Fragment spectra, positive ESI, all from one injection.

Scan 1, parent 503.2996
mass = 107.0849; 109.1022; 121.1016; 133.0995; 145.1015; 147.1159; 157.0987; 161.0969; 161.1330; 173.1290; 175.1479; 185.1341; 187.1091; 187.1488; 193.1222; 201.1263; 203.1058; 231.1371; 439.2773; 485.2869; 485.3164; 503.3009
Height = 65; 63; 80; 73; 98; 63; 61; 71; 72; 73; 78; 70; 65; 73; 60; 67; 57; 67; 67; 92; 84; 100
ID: Ion formula C29H43O7+; adduct and structure open. Estimated probability 0.95. RT = 4.4 min.
Peaks:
- 107.0849 = C8H11+
- 161.0969 = C11H13O+
- 161.1330 = C12H17+
- 175.1479 = C13H19+
- 187.1488 = C14H19+
- 193.1222 = C12H17O2+
- 201.1263 = C14H17O+
- 203.1058 = C13H15O2+
- 231.1371 = C15H19O2+
- 485.2869 = C29H41O6+
- 503.3009 = C29H43O7+ (precursor)

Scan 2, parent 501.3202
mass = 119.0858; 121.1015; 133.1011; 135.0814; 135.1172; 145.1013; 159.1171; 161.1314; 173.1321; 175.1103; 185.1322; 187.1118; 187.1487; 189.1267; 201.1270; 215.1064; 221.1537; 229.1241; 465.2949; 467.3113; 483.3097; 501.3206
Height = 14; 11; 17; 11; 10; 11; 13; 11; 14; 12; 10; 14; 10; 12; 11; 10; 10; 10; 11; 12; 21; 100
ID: Ion formula C30H45O6+; adduct and structure open. Estimated probability 0.99. RT = 4.5 min.
Peaks:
- 119.0858 = C9H11+
- 159.1171 = C12H15+
- 161.1314 = C12H17+
- 173.1321 = C13H17+
- 185.1322 = C14H17+
- 187.1118 = C13H15O+
- 187.1487 = C14H19+
- 189.1267 = C13H17O+
- 201.1270 = C14H17O+
- 215.1064 = C14H15O2+
- 221.1537 = C14H21O2+
- 483.3097 = C30H43O5+
- 501.3206 = C30H45O6+ (precursor)

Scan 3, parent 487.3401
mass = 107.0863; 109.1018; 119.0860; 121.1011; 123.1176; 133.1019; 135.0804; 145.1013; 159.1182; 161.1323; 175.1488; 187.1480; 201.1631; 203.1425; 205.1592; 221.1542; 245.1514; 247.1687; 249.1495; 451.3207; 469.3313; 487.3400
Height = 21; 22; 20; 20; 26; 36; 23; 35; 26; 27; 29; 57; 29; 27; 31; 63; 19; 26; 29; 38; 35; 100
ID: Best ion formula, uncertain: C30H47O5+. Estimated probability 0.89. RT = 4.5 min.
Peaks:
- 107.0863 = C8H11+
- 109.1018 = C8H13+
- 119.0860 = C9H11+
- 123.1176 = C9H15+
- 135.0804 = C9H11O+
- 161.1323 = C12H17+
- 175.1488 = C13H19+
- 187.1480 = C14H19+
- 201.1631 = C15H21+
- 203.1425 = C14H19O+
- 205.1592 = C14H21O+
- 221.1542 = C14H21O2+
- 247.1687 = C16H23O2+
- 249.1495 = C15H21O3+
- 451.3207 = C30H43O3+
- 469.3313 = C30H45O4+
- 487.3400 = C30H47O5+ (precursor)

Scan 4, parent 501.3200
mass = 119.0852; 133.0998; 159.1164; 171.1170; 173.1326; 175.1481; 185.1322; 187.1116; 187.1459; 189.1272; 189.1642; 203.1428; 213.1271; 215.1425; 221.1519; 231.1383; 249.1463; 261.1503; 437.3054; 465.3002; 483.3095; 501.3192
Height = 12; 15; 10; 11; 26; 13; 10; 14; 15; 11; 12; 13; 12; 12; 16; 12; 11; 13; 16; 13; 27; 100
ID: Ion C30H45O6+, likely [M+H]+ of C30H44O6; structure open. Estimated probability 0.86. RT = 4.5 min.
Peaks:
- 119.0852 = C9H11+
- 159.1164 = C12H15+
- 171.1170 = C13H15+
- 173.1326 = C13H17+
- 175.1481 = C13H19+
- 185.1322 = C14H17+
- 187.1116 = C13H15O+
- 189.1272 = C13H17O+
- 189.1642 = C14H21+
- 203.1428 = C14H19O+
- 213.1271 = C15H17O+
- 215.1425 = C15H19O+
- 231.1383 = C15H19O2+
- 437.3054 = C29H41O3+
- 465.3002 = C30H41O4+
- 483.3095 = C30H43O5+
- 501.3192 = C30H45O6+ (precursor)

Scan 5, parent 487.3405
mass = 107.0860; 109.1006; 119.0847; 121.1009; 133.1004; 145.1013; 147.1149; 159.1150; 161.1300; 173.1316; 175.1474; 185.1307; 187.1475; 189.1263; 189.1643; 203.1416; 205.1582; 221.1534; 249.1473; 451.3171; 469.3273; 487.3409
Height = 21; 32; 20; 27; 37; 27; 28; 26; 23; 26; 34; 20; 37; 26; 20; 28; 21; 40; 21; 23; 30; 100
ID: Best ion formula, uncertain: C30H47O5+. Estimated probability 0.89. RT = 4.5 min.
Peaks:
- 107.0860 = C8H11+
- 109.1006 = C8H13+
- 119.0847 = C9H11+
- 173.1316 = C13H17+
- 175.1474 = C13H19+
- 187.1475 = C14H19+
- 189.1263 = C13H17O+
- 189.1643 = C14H21+
- 205.1582 = C14H21O+
- 221.1534 = C14H21O2+
- 249.1473 = C15H21O3+
- 487.3409 = C30H47O5+ (precursor)

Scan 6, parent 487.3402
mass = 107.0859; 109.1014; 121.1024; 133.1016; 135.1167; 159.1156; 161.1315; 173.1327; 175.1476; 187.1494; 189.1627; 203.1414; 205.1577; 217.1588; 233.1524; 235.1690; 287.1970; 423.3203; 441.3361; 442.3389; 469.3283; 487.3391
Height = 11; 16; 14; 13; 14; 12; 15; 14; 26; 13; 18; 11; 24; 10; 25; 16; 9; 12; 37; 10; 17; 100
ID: Ion C30H47O5+, likely [M+H]+ of C30H46O5; structure open. Likely class: Prenol lipids. Estimated probability 0.96. RT = 5.1 min.
Peaks:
- 107.0859 = C8H11+
- 109.1014 = C8H13+
- 161.1315 = C12H17+
- 173.1327 = C13H17+
- 175.1476 = C13H19+
- 189.1627 = C14H21+
- 205.1577 = C14H21O+
- 217.1588 = C15H21O+
- 233.1524 = C15H21O2+
- 235.1690 = C15H23O2+
- 441.3361 = C29H45O3+
- 487.3391 = C30H47O5+ (precursor)

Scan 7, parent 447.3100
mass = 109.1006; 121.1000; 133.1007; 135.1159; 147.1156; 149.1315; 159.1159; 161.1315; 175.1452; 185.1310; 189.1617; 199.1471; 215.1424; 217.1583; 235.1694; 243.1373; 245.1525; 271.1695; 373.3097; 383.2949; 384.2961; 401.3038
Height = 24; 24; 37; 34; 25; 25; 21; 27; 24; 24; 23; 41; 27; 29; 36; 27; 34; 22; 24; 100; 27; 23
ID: Ion formula C27H43O5+; adduct and structure open. Estimated probability 0.96. RT = 5.1 min.
Peaks:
- 109.1006 = C8H13+
- 149.1315 = C11H17+
- 159.1159 = C12H15+
- 161.1315 = C12H17+
- 199.1471 = C15H19+
- 215.1424 = C15H19O+
- 217.1583 = C15H21O+
- 235.1694 = C15H23O2+
- 243.1373 = C16H19O2+
- 245.1525 = C16H21O2+
- 271.1695 = C18H23O2+
- 373.3097 = C25H41O2+
- 383.2949 = C26H39O2+
- 401.3038 = C26H41O3+

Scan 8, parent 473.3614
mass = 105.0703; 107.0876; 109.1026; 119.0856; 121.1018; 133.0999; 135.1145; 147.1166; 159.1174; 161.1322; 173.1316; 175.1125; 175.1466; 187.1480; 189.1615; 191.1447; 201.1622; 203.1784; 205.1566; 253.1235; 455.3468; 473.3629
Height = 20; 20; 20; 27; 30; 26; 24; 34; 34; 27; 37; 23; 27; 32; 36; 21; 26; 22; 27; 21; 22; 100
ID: Ion formula C30H49O4+; adduct and structure open. Estimated probability 1.00. RT = 5.3 min.
Peaks:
- 105.0703 = C8H9+
- 119.0856 = C9H11+
- 159.1174 = C12H15+
- 161.1322 = C12H17+
- 173.1316 = C13H17+
- 175.1125 = C12H15O+
- 187.1480 = C14H19+
- 203.1784 = C15H23+
- 473.3629 = C30H49O4+ (precursor)

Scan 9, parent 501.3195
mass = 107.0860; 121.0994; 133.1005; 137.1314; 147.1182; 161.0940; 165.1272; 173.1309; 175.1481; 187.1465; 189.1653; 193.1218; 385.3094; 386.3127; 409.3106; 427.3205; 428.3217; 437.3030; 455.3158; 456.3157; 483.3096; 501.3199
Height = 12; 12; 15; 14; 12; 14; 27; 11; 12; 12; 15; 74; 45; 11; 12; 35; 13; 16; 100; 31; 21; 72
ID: Ion C30H45O6+, likely [M+H]+ of C30H44O6; structure open. Estimated probability 0.95. RT = 5.4 min.
Peaks:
- 107.0860 = C8H11+
- 137.1314 = C10H17+
- 165.1272 = C11H17O+
- 175.1481 = C13H19+
- 193.1218 = C12H17O2+
- 385.3094 = C26H41O2+
- 409.3106 = C28H41O2+
- 427.3205 = C28H43O3+
- 437.3030 = C29H41O3+
- 455.3158 = C29H43O4+
- 483.3096 = C30H43O5+
- 501.3199 = C30H45O6+ (precursor)

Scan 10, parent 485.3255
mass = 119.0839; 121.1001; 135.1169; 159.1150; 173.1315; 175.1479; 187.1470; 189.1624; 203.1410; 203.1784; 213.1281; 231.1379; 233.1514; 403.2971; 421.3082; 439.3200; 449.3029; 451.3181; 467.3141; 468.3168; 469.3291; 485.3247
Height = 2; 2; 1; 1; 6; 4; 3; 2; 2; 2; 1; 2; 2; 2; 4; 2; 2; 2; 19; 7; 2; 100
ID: Ion formula C30H45O5+; adduct and structure open. Estimated probability 1.00. RT = 5.4 min.
Peaks:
- 173.1315 = C13H17+
- 175.1479 = C13H19+
- 187.1470 = C14H19+
- 203.1784 = C15H23+
- 213.1281 = C15H17O+
- 231.1379 = C15H19O2+
- 403.2971 = C29H39O+
- 421.3082 = C29H41O2+
- 439.3200 = C29H43O3+
- 449.3029 = C30H41O3+
- 467.3141 = C30H43O4+
- 485.3247 = C30H45O5+ (precursor)

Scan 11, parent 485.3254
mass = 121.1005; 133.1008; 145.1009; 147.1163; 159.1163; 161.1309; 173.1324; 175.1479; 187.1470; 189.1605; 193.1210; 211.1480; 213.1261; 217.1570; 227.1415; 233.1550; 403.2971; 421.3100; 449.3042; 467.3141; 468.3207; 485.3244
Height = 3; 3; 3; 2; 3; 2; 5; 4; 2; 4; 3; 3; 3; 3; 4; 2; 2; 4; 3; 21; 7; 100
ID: Ion C30H45O5+, likely [M+H]+ of C30H44O5; structure open. Estimated probability 0.93. RT = 5.5 min.
Peaks:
- 159.1163 = C12H15+
- 173.1324 = C13H17+
- 175.1479 = C13H19+
- 187.1470 = C14H19+
- 211.1480 = C16H19+
- 403.2971 = C29H39O+
- 421.3100 = C29H41O2+
- 449.3042 = C30H41O3+
- 467.3141 = C30H43O4+
- 468.3207 = C30H44O4+•
- 485.3244 = C30H45O5+ (precursor)

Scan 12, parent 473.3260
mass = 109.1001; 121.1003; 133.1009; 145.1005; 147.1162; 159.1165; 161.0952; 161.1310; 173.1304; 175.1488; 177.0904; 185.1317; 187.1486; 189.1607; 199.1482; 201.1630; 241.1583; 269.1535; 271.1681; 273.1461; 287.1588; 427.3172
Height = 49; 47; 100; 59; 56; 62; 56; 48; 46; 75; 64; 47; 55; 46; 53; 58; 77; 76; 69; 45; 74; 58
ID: Ion formula C29H45O5+; adduct and structure open. Estimated probability 0.99. RT = 5.5 min.
Peaks:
- 109.1001 = C8H13+
- 159.1165 = C12H15+
- 161.0952 = C11H13O+
- 175.1488 = C13H19+
- 177.0904 = C11H13O2+
- 185.1317 = C14H17+
- 187.1486 = C14H19+
- 199.1482 = C15H19+
- 201.1630 = C15H21+
- 241.1583 = C17H21O+
- 269.1535 = C18H21O2+
- 271.1681 = C18H23O2+

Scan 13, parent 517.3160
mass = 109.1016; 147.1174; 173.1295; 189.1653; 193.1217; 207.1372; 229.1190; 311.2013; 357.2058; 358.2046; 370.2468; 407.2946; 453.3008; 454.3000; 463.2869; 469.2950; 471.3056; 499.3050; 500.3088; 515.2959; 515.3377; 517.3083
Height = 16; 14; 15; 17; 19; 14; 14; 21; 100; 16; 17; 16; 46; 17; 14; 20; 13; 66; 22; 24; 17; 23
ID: Ion formula C30H45O7+; adduct and structure open. Estimated probability 0.98. RT = 5.5 min.
Peaks:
- 109.1016 = C8H13+
- 193.1217 = C12H17O2+
- 207.1372 = C13H19O2+
- 311.2013 = C21H27O2+
- 357.2058 = C22H29O4+
- 407.2946 = C28H39O2+
- 453.3008 = C29H41O4+
- 469.2950 = C29H41O5+
- 499.3050 = C30H43O6+

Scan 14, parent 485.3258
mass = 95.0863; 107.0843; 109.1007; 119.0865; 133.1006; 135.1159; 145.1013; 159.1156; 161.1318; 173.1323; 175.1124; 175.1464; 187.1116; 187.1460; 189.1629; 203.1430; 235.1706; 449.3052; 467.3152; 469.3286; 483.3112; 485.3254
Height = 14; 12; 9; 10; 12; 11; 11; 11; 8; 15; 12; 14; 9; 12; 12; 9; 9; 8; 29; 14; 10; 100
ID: Ion formula C30H45O5+; adduct and structure open. Estimated probability 0.99. RT = 5.6 min.
Peaks:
- 95.0863 = C7H11+
- 109.1007 = C8H13+
- 161.1318 = C12H17+
- 173.1323 = C13H17+
- 175.1124 = C12H15O+
- 187.1116 = C13H15O+
- 189.1629 = C14H21+
- 203.1430 = C14H19O+
- 449.3052 = C30H41O3+
- 467.3152 = C30H43O4+
- 485.3254 = C30H45O5+ (precursor)

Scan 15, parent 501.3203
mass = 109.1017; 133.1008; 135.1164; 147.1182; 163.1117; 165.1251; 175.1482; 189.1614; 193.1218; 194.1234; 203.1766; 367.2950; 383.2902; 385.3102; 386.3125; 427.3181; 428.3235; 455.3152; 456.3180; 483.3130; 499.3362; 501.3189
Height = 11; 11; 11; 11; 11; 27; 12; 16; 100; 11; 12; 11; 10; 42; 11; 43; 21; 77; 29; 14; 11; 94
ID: Ion C30H45O6+, likely [M+H]+ of C30H44O6; structure open. Estimated probability 0.95. RT = 5.6 min.
Peaks:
- 109.1017 = C8H13+
- 163.1117 = C11H15O+
- 175.1482 = C13H19+
- 193.1218 = C12H17O2+
- 385.3102 = C26H41O2+
- 427.3181 = C28H43O3+
- 455.3152 = C29H43O4+
- 501.3189 = C30H45O6+ (precursor)

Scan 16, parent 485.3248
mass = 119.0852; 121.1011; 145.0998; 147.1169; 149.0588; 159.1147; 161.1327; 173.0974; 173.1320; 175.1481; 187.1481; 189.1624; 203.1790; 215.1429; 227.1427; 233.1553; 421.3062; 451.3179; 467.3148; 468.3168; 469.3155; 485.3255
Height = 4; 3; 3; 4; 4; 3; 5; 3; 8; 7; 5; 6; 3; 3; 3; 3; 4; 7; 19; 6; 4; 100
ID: Ion C30H45O5+, likely [M+H]+ of C30H44O5; structure open. Estimated probability 0.91. RT = 5.7 min.
Peaks:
- 119.0852 = C9H11+
- 149.0588 = C9H9O2+
- 161.1327 = C12H17+
- 173.1320 = C13H17+
- 175.1481 = C13H19+
- 187.1481 = C14H19+
- 203.1790 = C15H23+
- 215.1429 = C15H19O+
- 227.1427 = C16H19O+
- 467.3148 = C30H43O4+
- 485.3255 = C30H45O5+ (precursor)

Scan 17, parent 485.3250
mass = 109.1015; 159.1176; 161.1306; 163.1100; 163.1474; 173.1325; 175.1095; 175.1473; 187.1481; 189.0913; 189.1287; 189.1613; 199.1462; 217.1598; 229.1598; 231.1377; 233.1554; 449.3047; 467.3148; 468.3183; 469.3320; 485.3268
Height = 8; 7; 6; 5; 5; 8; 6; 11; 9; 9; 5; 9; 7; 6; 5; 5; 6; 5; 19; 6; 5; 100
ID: Ion C30H45O5+, likely [M+H]+ of C30H44O5; structure open. Estimated probability 0.92. RT = 5.8 min.
Peaks:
- 109.1015 = C8H13+
- 159.1176 = C12H15+
- 163.1474 = C12H19+
- 173.1325 = C13H17+
- 175.1473 = C13H19+
- 187.1481 = C14H19+
- 189.0913 = C12H13O2+
- 231.1377 = C15H19O2+
- 449.3047 = C30H41O3+
- 467.3148 = C30H43O4+
- 485.3268 = C30H45O5+ (precursor)

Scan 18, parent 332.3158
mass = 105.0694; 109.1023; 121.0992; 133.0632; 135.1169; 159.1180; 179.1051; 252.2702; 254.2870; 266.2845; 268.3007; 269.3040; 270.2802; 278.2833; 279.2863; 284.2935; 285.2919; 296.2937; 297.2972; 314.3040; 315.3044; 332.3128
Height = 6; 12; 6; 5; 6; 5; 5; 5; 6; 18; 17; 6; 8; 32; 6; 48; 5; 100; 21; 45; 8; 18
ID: Ion C19H42NO3+, likely [M+H]+ of C19H41NO3; structure open. Estimated probability 0.96. RT = 5.8 min.
Peaks:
- 105.0694 = C8H9+
- 266.2845 = C18H36N+
- 268.3007 = C18H38N+
- 270.2802 = C17H36NO+
- 278.2833 = C19H36N+
- 284.2935 = C18H38NO+
- 296.2937 = C19H38NO+
- 314.3040 = C19H40NO2+
- 332.3128 = C19H42NO3+ (precursor)

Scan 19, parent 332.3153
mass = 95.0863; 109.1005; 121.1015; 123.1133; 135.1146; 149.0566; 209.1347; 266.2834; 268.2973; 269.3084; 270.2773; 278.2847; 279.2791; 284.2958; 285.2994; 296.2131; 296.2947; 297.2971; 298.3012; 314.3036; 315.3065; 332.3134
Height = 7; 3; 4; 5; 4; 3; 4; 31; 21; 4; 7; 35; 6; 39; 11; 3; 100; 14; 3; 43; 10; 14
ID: Ion C19H42NO3+, likely [M+H]+ of C19H41NO3; structure open. Estimated probability 0.97. RT = 5.8 min.
Peaks:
- 95.0863 = C7H11+
- 266.2834 = C18H36N+
- 278.2847 = C19H36N+
- 284.2958 = C18H38NO+
- 296.2947 = C19H38NO+
- 314.3036 = C19H40NO2+
- 332.3134 = C19H42NO3+ (precursor)

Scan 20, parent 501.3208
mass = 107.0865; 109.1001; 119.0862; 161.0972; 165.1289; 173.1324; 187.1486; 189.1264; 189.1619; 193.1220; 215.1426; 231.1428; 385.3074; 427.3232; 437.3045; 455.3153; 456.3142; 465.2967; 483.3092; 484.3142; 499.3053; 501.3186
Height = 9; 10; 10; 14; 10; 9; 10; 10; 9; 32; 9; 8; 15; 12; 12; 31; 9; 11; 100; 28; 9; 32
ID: Ion formula C30H45O6+; adduct and structure open. Estimated probability 0.93. RT = 5.8 min.
Peaks:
- 109.1001 = C8H13+
- 119.0862 = C9H11+
- 173.1324 = C13H17+
- 187.1486 = C14H19+
- 189.1264 = C13H17O+
- 193.1220 = C12H17O2+
- 215.1426 = C15H19O+
- 437.3045 = C29H41O3+
- 455.3153 = C29H43O4+
- 483.3092 = C30H43O5+
- 501.3186 = C30H45O6+ (precursor)

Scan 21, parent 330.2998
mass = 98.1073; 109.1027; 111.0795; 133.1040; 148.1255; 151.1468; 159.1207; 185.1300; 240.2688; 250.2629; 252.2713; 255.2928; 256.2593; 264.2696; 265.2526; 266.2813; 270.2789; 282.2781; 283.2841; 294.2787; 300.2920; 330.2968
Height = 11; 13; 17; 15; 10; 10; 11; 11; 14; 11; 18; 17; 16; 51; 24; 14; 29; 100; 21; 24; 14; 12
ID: Ion formula C19H40NO3+; adduct and structure open. Estimated probability 0.97. RT = 5.9 min.
Peaks:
- 111.0795 = C7H11O+
- 240.2688 = C16H34N+
- 264.2696 = C18H34N+
- 265.2526 = C18H33O+
- 270.2789 = C17H36NO+
- 282.2781 = C18H36NO+
- 294.2787 = C19H36NO+
- 330.2968 = C19H40NO3+ (precursor)

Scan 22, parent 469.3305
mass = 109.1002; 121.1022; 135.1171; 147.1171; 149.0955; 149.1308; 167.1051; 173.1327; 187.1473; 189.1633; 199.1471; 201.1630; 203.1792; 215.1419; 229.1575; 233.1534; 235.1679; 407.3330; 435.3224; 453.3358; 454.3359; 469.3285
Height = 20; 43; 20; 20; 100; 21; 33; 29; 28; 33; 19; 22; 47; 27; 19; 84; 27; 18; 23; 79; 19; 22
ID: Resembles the [M+H]+ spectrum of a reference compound (CC(=CCCC(CO)C1CCC2(C)C3=C(CCC12C)C1(C)CCC(=O)C(C)(C)C1CC3)C(=O)O, m/z 471.3469); the precursor differs by -H2. So [M+H]+ of C30H44O4. Treat the relationship as a lead only. RT = 5.9 min.
Peaks:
- 109.1002 = C8H13+
- 149.0955 = C10H13O+
- 173.1327 = C13H17+
- 187.1473 = C14H19+
- 189.1633 = C14H21+
- 201.1630 = C15H21+
- 203.1792 = C15H23+
- 215.1419 = C15H19O+
- 229.1575 = C16H21O+
- 233.1534 = C15H21O2+
- 235.1679 = C15H23O2+
- 469.3285 = C30H45O4+ (precursor)

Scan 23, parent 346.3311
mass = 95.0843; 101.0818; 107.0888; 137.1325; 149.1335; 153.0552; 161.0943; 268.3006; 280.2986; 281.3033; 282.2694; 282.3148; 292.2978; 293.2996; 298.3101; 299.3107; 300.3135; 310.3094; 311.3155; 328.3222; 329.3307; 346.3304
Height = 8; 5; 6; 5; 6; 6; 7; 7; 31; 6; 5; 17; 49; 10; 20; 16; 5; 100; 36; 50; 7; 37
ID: Ion C20H44NO3+, likely [M+H]+ of C20H43NO3; structure open. Estimated probability 0.96. RT = 6.0 min.
Peaks:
- 137.1325 = C10H17+
- 268.3006 = C18H38N+
- 280.2986 = C19H38N+
- 282.3148 = C19H40N+
- 298.3101 = C19H40NO+
- 310.3094 = C20H40NO+
- 328.3222 = C20H42NO2+
- 346.3304 = C20H44NO3+ (precursor)

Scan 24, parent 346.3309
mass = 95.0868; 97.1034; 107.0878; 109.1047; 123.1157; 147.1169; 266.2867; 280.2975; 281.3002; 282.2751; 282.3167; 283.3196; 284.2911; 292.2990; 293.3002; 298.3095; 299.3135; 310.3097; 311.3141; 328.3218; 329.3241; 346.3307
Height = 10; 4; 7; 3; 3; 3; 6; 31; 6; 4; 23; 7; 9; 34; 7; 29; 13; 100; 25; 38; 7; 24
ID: Ion C20H44NO3+, likely [M+H]+ of C20H43NO3; structure open. Estimated probability 0.98. RT = 6.1 min.
Peaks:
- 282.3167 = C19H40N+
- 292.2990 = C20H38N+
- 298.3095 = C19H40NO+
- 310.3097 = C20H40NO+
- 328.3218 = C20H42NO2+
- 346.3307 = C20H44NO3+ (precursor)

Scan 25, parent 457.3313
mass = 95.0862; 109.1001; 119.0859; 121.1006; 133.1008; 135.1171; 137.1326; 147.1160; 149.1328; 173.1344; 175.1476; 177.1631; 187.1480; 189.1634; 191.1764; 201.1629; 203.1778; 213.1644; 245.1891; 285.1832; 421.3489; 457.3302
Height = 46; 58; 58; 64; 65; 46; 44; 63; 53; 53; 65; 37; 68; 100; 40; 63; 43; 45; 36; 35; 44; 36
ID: Ion formula C29H45O4+; adduct and structure open. Estimated probability 0.98. RT = 6.1 min.
Ranked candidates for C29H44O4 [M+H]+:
- 0.14 30-Norhederagenin, C=C1CCC2(C(=O)O)CCC3(C)C(=CCC4C5(C)CCC(O)C(C)(CO)C5CCC43C)C2C1
- 0.86 something else
Peaks:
- 95.0862 = C7H11+
- 109.1001 = C8H13+
- 119.0859 = C9H11+
- 137.1326 = C10H17+
- 149.1328 = C11H17+
- 175.1476 = C13H19+
- 177.1631 = C13H21+
- 187.1480 = C14H19+
- 189.1634 = C14H21+
- 201.1629 = C15H21+
- 213.1644 = C16H21+
- 245.1891 = C17H25O+
- 285.1832 = C19H25O2+
- 457.3302 = C29H45O4+ (precursor)

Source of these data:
Organism or sample type: Atta texana
Mass spectrometer: maXis
Sample: material: fungus garden; setting: fungus garden layer C; method: C18 reversed phase LC, maXis Q-TOF, ESI positive; extract: dichloromethane-methanol (2:1)
Dataset: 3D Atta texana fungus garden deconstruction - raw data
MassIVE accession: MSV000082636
